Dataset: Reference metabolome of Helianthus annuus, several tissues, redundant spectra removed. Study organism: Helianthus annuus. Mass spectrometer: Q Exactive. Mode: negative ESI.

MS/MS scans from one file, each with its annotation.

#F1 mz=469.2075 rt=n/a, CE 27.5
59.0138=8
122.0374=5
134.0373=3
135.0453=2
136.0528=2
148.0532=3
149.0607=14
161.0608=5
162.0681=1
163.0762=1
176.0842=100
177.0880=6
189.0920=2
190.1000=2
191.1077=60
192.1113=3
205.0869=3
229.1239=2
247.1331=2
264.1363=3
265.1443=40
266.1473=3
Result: Main product ions: 191.1077 C12H15O2-, 149.0607 C9H9O2-. C23H33O10-; most likely C23H34O10 as [M-H]-. No structure assigned. (p = 0.95)

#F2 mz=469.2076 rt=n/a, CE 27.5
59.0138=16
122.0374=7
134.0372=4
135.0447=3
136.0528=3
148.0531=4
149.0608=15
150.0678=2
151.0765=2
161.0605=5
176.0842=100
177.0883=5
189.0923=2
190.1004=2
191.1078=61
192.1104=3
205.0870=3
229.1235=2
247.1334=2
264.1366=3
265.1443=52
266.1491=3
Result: Main product ions: 265.1443 C15H21O4-, 191.1078 C12H15O2-, 59.0138 C2H3O2-. C23H33O10-; most likely C23H34O10 as [M-H]-. No structure assigned. (p = 0.95)

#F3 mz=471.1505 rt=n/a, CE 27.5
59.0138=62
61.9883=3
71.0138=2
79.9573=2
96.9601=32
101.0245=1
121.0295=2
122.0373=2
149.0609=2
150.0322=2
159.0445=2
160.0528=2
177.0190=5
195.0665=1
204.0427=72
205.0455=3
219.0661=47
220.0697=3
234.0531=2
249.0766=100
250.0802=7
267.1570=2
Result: Ion formula C21H27O12-; adduct and structure open. (p = 0.96)

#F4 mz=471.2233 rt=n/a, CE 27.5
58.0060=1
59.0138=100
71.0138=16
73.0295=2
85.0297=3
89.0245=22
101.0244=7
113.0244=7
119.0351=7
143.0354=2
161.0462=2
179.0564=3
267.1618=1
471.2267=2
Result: Peaks explained: 89.0245 C3H5O3-, 71.0138 C3H3O2-, 59.0138 C2H3O2-. C23H35O10-; most likely C23H36O10 as [M-H]-. No structure assigned. (p = 0.75)

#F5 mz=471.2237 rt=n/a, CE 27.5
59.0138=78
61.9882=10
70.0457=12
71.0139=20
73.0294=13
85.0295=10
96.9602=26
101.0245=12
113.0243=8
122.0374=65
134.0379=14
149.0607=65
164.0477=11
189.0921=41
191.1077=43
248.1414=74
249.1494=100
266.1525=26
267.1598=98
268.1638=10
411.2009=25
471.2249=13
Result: Fragment formulas: 249.1494 C15H21O3-, 191.1077 C12H15O2-, 189.0921 C12H13O2-, 149.0607 C9H9O2-, 71.0139 C3H3O2-, 59.0138 C2H3O2-. Ion formula C23H35O10-; adduct and structure open. (p = 1.00)

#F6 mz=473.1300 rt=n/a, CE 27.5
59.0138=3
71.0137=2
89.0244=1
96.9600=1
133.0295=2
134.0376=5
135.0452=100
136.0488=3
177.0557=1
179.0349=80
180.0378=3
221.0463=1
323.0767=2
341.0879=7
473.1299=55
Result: Fragment formulas: 341.0879 C15H17O9-, 179.0349 C9H7O4-, 135.0452 C8H7O2-. C20H25O13-; most likely C20H26O13 as [M-H]-. No structure assigned. (p = 0.99)

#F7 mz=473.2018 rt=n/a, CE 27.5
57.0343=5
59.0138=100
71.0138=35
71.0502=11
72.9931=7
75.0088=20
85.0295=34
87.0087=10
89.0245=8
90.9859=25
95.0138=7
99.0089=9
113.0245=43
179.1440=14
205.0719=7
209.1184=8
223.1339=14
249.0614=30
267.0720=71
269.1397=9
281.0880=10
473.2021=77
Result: Fragment formulas: 267.0720 C9H15O9-, 113.0245 C5H5O3-, 71.0138 C3H3O2-, 59.0138 C2H3O2-. C22H33O11-; most likely C22H34O11 as [M-H]-. No structure assigned. (p = 0.92)

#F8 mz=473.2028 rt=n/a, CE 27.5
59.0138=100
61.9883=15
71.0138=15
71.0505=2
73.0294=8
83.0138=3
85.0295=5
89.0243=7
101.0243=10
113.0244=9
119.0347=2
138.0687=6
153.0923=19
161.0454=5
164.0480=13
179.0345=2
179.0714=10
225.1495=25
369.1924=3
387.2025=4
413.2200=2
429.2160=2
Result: Fragment formulas: 225.1495 C13H21O3-, 59.0138 C2H3O2-. Ion formula C22H33O11-; adduct and structure open. (p = 0.99)

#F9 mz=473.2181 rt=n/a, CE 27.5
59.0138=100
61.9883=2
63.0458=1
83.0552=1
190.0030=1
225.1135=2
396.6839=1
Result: Ion formula C26H33O8-; adduct and structure open. (p = 0.90)

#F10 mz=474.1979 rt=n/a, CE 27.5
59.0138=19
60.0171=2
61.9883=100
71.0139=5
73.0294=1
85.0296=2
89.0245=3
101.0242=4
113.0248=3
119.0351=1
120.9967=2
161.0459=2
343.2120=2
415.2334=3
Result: Main product ions: 71.0139 C3H3O2-, 59.0138 C2H3O2-. Level 4: C21H32NO11-.

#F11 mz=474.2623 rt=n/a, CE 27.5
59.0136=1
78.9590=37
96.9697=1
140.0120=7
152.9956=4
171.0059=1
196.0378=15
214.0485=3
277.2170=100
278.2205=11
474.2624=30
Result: Fragments: 196.0378 C5H11NO5P-, 152.9956 C3H6O5P-, 140.0120 C2H7NO4P-, 78.9590 O3P-. lysophosphatidylethanolamine; LPE 18:3; C23H42NO7P; [M-H]-. The chain is known only by its carbons and double bonds.

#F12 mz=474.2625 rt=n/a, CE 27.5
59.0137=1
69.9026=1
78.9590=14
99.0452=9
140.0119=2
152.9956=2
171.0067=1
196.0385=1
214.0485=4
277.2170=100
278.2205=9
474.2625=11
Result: Fragment formulas: 214.0485 C5H13NO6P-, 99.0452 C5H7O2-, 78.9590 O3P-. Level 3: LPE 18:3 | C23H42NO7P | [M-H]-.

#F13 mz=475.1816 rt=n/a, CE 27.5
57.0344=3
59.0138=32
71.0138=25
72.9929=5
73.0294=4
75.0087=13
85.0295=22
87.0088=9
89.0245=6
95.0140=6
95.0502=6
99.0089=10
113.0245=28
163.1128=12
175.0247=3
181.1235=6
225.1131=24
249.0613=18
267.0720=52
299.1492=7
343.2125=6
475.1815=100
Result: Peaks explained: 267.0720 C9H15O9-, 113.0245 C5H5O3-, 59.0138 C2H3O2-. Ion formula C21H31O12-; adduct and structure open. (p = 1.00)

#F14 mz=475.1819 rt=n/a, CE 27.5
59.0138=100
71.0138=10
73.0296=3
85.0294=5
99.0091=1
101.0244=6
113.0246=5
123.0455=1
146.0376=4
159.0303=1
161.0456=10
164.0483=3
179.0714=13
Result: Assigned ions: 161.0456 C6H9O5-, 101.0244 C4H5O3-, 71.0138 C3H3O2-, 59.0138 C2H3O2-. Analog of 2-(4-Methoxyphenyl)ethyl 6-O-alpha-L-arabinopyranosyl-beta-D-glucopyranoside (COc1ccc(CCOC2OC(COC3OCC(O)C(O)C3O)C(O)C(O)C2O)cc1); mass difference +30.0106, +CH2O. That gives C21H32O12 ([M-H]-). The link is tentative.

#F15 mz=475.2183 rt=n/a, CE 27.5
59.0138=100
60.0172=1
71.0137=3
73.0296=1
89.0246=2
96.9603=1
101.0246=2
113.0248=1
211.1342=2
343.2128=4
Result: Assigned ions: 343.2128 C18H31O6-, 59.0138 C2H3O2-. Ion formula C22H35O11-; adduct and structure open. (p = 0.99)

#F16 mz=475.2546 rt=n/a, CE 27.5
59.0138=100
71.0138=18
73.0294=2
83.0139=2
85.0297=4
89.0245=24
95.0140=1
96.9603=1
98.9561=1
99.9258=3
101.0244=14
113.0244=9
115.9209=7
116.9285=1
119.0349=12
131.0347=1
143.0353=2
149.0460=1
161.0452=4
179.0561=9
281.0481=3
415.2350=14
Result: Fragment formulas: 89.0245 C3H5O3-, 71.0138 C3H3O2-, 59.0138 C2H3O2-. Ion formula C23H39O10-; adduct and structure open. (p = 0.99)

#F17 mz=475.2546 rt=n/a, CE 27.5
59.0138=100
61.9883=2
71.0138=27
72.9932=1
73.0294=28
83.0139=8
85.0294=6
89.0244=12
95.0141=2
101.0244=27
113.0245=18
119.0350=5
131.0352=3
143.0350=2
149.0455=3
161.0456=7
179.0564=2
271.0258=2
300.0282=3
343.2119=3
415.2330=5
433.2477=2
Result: Fragment formulas: 73.0294 C3H5O2-, 59.0138 C2H3O2-. Ion formula C23H39O10-; adduct and structure open. (p = 0.99)

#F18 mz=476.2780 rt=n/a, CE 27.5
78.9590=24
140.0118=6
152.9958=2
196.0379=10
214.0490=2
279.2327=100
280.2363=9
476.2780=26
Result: Peaks explained: 196.0379 C5H11NO5P-, 140.0118 C2H7NO4P-, 78.9590 O3P-. Fragments are those of a lysophosphatidylethanolamine. Mass fits LPE 18:2, C23H44NO7P, as [M-H]-. The chain is known only by its carbons and double bonds.

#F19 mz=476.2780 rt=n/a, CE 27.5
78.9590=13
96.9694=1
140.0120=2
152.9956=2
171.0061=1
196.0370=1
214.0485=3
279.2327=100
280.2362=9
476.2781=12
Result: Fragments are those of a lysophosphatidylethanolamine. Mass fits LPE 18:2, C23H44NO7P, as [M-H]-.

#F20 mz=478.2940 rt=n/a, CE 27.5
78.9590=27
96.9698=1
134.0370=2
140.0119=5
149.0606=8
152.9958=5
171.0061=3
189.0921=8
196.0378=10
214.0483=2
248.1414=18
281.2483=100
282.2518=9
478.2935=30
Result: Fragment formulas: 196.0378 C5H11NO5P-, 189.0921 C12H13O2-, 149.0606 C9H9O2-, 78.9590 O3P-. [M-H]- of LPE 18:1, C23H46NO7P (rule-based lipid annotation). Double-bond position and branching are not determined.

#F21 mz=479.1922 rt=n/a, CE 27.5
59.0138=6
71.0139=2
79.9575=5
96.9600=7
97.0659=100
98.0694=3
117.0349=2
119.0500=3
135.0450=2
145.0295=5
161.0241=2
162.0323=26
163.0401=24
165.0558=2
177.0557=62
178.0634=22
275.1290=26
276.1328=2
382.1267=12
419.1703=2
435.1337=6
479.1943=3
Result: Fragments: 275.1290 C16H19O4-, 177.0557 C10H9O3-, 163.0401 C9H7O3-, 97.0659 C6H9O-. C24H31O10-; most likely C24H32O10 as [M-H]-. No structure assigned. (p = 0.99)

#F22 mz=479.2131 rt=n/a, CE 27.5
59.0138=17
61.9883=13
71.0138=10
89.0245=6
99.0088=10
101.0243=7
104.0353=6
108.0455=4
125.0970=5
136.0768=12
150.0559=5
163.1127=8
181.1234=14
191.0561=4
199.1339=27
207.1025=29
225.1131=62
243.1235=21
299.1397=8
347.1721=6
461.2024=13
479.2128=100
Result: Assigned ions: 225.1131 C12H17O4-, 207.1025 C12H15O3-, 199.1339 C11H19O3-, 59.0138 C2H3O2-. Ion formula C21H35O12-; adduct and structure open. (p = 1.00)

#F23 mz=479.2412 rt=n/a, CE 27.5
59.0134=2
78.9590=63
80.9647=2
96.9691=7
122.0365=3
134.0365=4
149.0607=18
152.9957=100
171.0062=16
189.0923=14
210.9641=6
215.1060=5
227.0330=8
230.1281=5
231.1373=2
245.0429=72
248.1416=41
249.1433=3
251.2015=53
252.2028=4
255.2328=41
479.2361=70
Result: Fragment formulas: 255.2328 C16H31O2-, 251.2015 C16H27O2-, 152.9957 C3H6O5P-, 78.9590 O3P-. [M-H]- of LPG 16:2, C22H41O9P (rule-based lipid annotation). The chain is known only by its carbons and double bonds.

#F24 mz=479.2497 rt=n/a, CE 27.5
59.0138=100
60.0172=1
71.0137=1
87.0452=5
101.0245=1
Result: Fragment formulas: 87.0452 C4H7O2-, 59.0138 C2H3O2-. Ion formula C22H39O11-; adduct and structure open. (p = 0.98)

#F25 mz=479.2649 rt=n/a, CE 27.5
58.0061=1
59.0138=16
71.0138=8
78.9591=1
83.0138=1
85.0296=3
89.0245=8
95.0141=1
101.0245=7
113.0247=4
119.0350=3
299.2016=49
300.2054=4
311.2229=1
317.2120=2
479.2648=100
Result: C26H39O8-; most likely C26H40O8 as [M-H]-. No structure assigned. (p = 0.98)
